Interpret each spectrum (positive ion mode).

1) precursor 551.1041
69.0343 12 C4H5O+
81.0341 2 C5H5O+
85.0290 33 C4H5O2+
97.0290 20 C5H5O2+
99.0446 10 C5H7O2+
105.0186 4 C3H5O4+
109.0288 5 C6H5O2+
127.0392 56 C6H7O3+
145.0497 37 C6H9O4+
159.0290 4 C6H7O5+
231.0501 14 C9H11O7+
249.0608 3
303.0501 100 C15H11O7+
-> Level 2: Quercetin 3-O-malonylglucoside | C24H22O15 | [M+H]+ | O=C(O)CC(=O)OCC1OC(Oc2c(-c3ccc(O)c(O)c3)oc3cc(O)cc(O)c3c2=O)C(O)C(O)C1O Regioisomers cannot be ruled out by MS2. Class: Flavonoids. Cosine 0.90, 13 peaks. RT = 294 s

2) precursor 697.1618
69.0344 3
71.0498 10 C4H7O+
85.0290 21 C4H5O2+
97.0288 6 C5H5O2+
99.0445 3
105.0186 2
127.0392 33 C6H7O3+
129.0547 8 C6H9O3+
145.0496 20 C6H9O4+
231.0499 5
249.0597 3
303.0501 100 C15H11O7+
-> Ion formula C30H33O19+; adduct and structure open. Class: Flavonoids. Estimated probability 1.00. RT = 296 s

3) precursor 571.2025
85.0290 5 C4H5O2+
221.0816 4
227.8357 2
233.0816 3
245.0811 12 C14H13O4+
261.0763 2
263.0916 31 C14H15O5+
287.0913 15
304.0531 3
311.0914 6
329.1023 8 C18H17O6+
347.1131 3
363.0166 3
389.1223 18
407.1355 23 C20H23O9+
425.1445 100 C20H25O10+
489.0479 4
571.1946 11
-> Likely formula C26H34O14 ([M+H]+, ion C26H35O14+). Estimated probability 1.00. RT = 292 s

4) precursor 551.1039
69.0342 5 C4H5O+
85.0290 8 C4H5O2+
97.0289 10 C5H5O2+
99.0445 3 C5H7O2+
109.0289 2 C6H5O2+
127.0392 14 C6H7O3+
145.0496 11 C6H9O4+
231.0500 3
303.0500 100
-> C24H22O15, seen as [M+H]+. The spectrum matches Quercetin 3-O-malonylglucoside, Oc1cc(O)cc2oc(-c3ccc(O)c(O)c3)c(OC3OC(COC(=O)CC(=O)O)C(O)C(O)C3O)c(=O)c12 (MSI level 2). A positional isomer or stereoisomer could give the same spectrum. (Phenylpropanoids and polyketides / Flavonoids). RT = 297 s

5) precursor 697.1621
69.0344 3
71.0499 16 C4H7O+
85.0290 23 C4H5O2+
97.0287 7 C5H5O2+
99.0445 5 C5H7O2+
111.0445 3
127.0392 38 C6H7O3+
129.0549 9 C6H9O3+
145.0496 21 C6H9O4+
231.0501 4 C9H11O7+
249.0602 4
303.0501 100 C15H11O7+
-> Ion formula C30H33O19+; adduct and structure open. Class: Flavonoids. Estimated probability 1.00. RT = 295 s

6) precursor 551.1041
69.0342 7 C4H5O+
85.0290 12 C4H5O2+
97.0289 12 C5H5O2+
99.0445 4 C5H7O2+
105.0187 2 C3H5O4+
109.0288 3 C6H5O2+
127.0392 20 C6H7O3+
145.0497 15 C6H9O4+
231.0500 5
303.0500 100
-> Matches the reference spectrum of Quercetin 3-O-malonylglucoside. Formula C24H22O15, ion [M+H]+, structure c12c(O)cc(O)cc1oc(-c1ccc(O)c(O)c1)c(OC1OC(COC(=O)CC(=O)O)C(O)C(O)C1O)c2=O. No standard was run, so an isomer is possible. RT = 296 s

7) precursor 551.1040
69.0342 14 C4H5O+
81.0341 3 C5H5O+
85.0290 36 C4H5O2+
87.0083 3 C3H3O3+
97.0289 21 C5H5O2+
99.0446 11 C5H7O2+
105.0187 5 C3H5O4+
109.0288 5 C6H5O2+
127.0392 68 C6H7O3+
145.0497 41 C6H9O4+
159.0290 5 C6H7O5+
231.0501 17 C9H11O7+
249.0605 2
303.0501 100 C15H11O7+
-> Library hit: Quercetin 3-O-malonylglucoside; C24H22O15; [M+H]+; O=C(O)CC(=O)OCC1OC(Oc2c(-c3ccc(O)c(O)c3)oc3cc(O)cc(O)c3c2=O)C(O)C(O)C1O. Regioisomers cannot be ruled out by MS2. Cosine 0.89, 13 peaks. RT = 293 s

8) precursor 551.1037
69.0342 13 C4H5O+
81.0341 3 C5H5O+
85.0290 35 C4H5O2+
87.0084 2 C3H3O3+
97.0289 22 C5H5O2+
99.0445 11 C5H7O2+
105.0186 5 C3H5O4+
109.0288 5 C6H5O2+
127.0392 66 C6H7O3+
145.0496 46 C6H9O4+
159.0291 4 C6H7O5+
231.0500 16
249.0605 3
303.0500 100
-> Neutral formula C24H22O15 ([M+H]+); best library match Quercetin 3-O-malonylglucoside, SMILES c1(O)cc(-c2oc3cc(O)cc(O)c3c(=O)c2OC2OC(COC(=O)CC(=O)O)C(O)C(O)C2O)ccc1O. Isomers are not excluded. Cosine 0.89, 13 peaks. RT = 291 s

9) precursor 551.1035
69.0342 13 C4H5O+
81.0343 2 C5H5O+
85.0290 38 C4H5O2+
87.0084 2 C3H3O3+
97.0289 22 C5H5O2+
99.0446 11 C5H7O2+
105.0186 5 C3H5O4+
109.0287 5 C6H5O2+
127.0392 68 C6H7O3+
145.0497 44 C6H9O4+
159.0290 4 C6H7O5+
231.0501 17 C9H11O7+
249.0608 3
303.0500 100
-> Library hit: Quercetin 3-O-malonylglucoside; C24H22O15; [M+H]+; O=C(O)CC(=O)OCC1OC(Oc2c(-c3ccc(O)c(O)c3)oc3cc(O)cc(O)c3c2=O)C(O)C(O)C1O. A positional isomer or stereoisomer could give the same spectrum. Compound class: Phenylpropanoids and polyketides > Flavonoids. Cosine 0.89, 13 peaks. RT = 292 s

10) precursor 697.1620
69.0343 4 C4H5O+
71.0499 12 C4H7O+
85.0291 20 C4H5O2+
97.0288 6 C5H5O2+
99.0445 4
111.0446 2
127.0392 37 C6H7O3+
129.0550 8 C6H9O3+
145.0497 21 C6H9O4+
231.0503 6 C9H11O7+
249.0601 3
303.0501 100 C15H11O7+
-> Ion formula C30H33O19+; adduct and structure open. Class: Flavonoids. Estimated probability 1.00. RT = 294 s

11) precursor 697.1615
69.0342 3
71.0499 12 C4H7O+
85.0290 21 C4H5O2+
97.0289 4
99.0445 2
105.0187 2
111.0446 2
127.0393 31 C6H7O3+
129.0548 7 C6H9O3+
145.0497 19 C6H9O4+
231.0506 5 C9H11O7+
249.0600 3
303.0502 100 C15H11O7+
-> Ion formula C30H33O19+; adduct and structure open. Class: Flavonoids. Estimated probability 1.00. RT = 292 s

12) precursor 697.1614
69.0343 4
71.0498 11 C4H7O+
85.0290 18 C4H5O2+
97.0290 5 C5H5O2+
127.0393 29 C6H7O3+
129.0547 7 C6H9O3+
145.0496 17 C6H9O4+
231.0503 6 C9H11O7+
249.0612 3
303.0501 100 C15H11O7+
-> Ion formula C30H33O19+; adduct and structure open. Class: Flavonoids. Estimated probability 1.00. RT = 291 s

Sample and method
Source: Hypericum perforatum
Mass spectrometer: Orbitrap Fusion
Study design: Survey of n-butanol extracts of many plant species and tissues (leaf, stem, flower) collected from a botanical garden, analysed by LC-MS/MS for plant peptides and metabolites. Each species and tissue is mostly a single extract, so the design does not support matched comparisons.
Material: leaf
Setting: botanical garden, adult live plants
Data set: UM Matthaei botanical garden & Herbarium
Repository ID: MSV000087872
